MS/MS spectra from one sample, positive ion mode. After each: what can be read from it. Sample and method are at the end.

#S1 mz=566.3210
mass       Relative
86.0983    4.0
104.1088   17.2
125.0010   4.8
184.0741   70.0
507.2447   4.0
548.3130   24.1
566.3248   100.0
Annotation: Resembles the [M+H]+ spectrum of LPC 22:6 (m/z 568.3398); the precursor differs by -H2. That gives C30H48NO7P ([M+H]+). Reads as two fewer hydrogens (one more ring or double bond). Retention time: 435 s.
Assigned peaks: 104.1088 C5H14NO+ | 125.0010 C2H6O4P+ | 184.0741 C5H15NO4P+ | 548.3130 C30H47NO6P+ (H2O lost) | 566.3248 precursor

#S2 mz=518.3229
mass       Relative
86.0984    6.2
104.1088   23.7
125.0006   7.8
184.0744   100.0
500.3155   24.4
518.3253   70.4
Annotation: Fragments are those of a lysophosphatidylcholine. Mass fits LPC 18:3, C26H48NO7P, as [M+H]+. Retention time: 439 s.
Assigned peaks: 104.1088 C5H14NO+ | 125.0006 C2H6O4P+ | 184.0744 C5H15NO4P+ | 500.3155 C26H47NO6P+ (H2O lost) | 518.3253 precursor

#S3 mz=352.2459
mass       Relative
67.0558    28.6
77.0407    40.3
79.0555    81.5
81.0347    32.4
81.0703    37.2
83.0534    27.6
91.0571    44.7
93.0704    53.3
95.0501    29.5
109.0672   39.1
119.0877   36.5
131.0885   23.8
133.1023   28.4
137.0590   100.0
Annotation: Ion formula C20H34NO4+; adduct and structure open. (p = 0.99). Retention time: 441 s.
Assigned peaks: 67.0558 C5H7+ | 79.0555 C6H7+ | 81.0347 C5H5O+ | 81.0703 C6H9+ | 93.0704 C7H9+ | 95.0501 C6H7O+ | 133.1023 C10H13+ | 137.0590 C8H9O2+

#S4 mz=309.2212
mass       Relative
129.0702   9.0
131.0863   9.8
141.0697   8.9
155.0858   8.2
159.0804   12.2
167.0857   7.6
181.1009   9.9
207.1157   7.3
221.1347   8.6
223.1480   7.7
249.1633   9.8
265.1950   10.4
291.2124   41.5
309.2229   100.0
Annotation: Tentative composition C22H29O+. (p = 0.80). Retention time: 442 s.
Assigned peaks: 129.0702 C10H9+ | 131.0863 C10H11+ | 141.0697 C11H9+ | 155.0858 C12H11+ | 159.0804 C11H11O+ | 167.0857 C13H11+ | 181.1009 C14H13+ | 221.1347 C17H17+ (C5H12O lost) | 223.1480 C17H19+ (C5H10O lost) | 249.1633 C19H21+ (C3H8O lost) | 265.1950 C20H25+ (C2H4O lost) | 291.2124 C22H27+ (H2O lost) | 309.2229 precursor

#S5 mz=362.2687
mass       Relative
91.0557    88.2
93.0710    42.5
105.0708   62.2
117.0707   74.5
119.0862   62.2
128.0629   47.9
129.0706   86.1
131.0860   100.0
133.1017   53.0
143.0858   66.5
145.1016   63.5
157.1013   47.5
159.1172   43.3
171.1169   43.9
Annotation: Ion formula C22H36NO3+; adduct and structure open. (p = 0.99). Retention time: 442 s.
Assigned peaks: 91.0557 C7H7+ | 93.0710 C7H9+ | 105.0708 C8H9+ | 117.0707 C9H9+ | 119.0862 C9H11+ | 129.0706 C10H9+ | 131.0860 C10H11+ | 133.1017 C10H13+ | 143.0858 C11H11+ | 145.1016 C11H13+ | 157.1013 C12H13+ | 159.1172 C12H15+ | 171.1169 C13H15+

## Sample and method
Organism: Homo sapiens
Mass spectrometer: Q-Tof Premier
Study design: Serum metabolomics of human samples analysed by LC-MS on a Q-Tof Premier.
Method: Q-Tof Premier
Material: serum
Project: serum metabolomics
Accession: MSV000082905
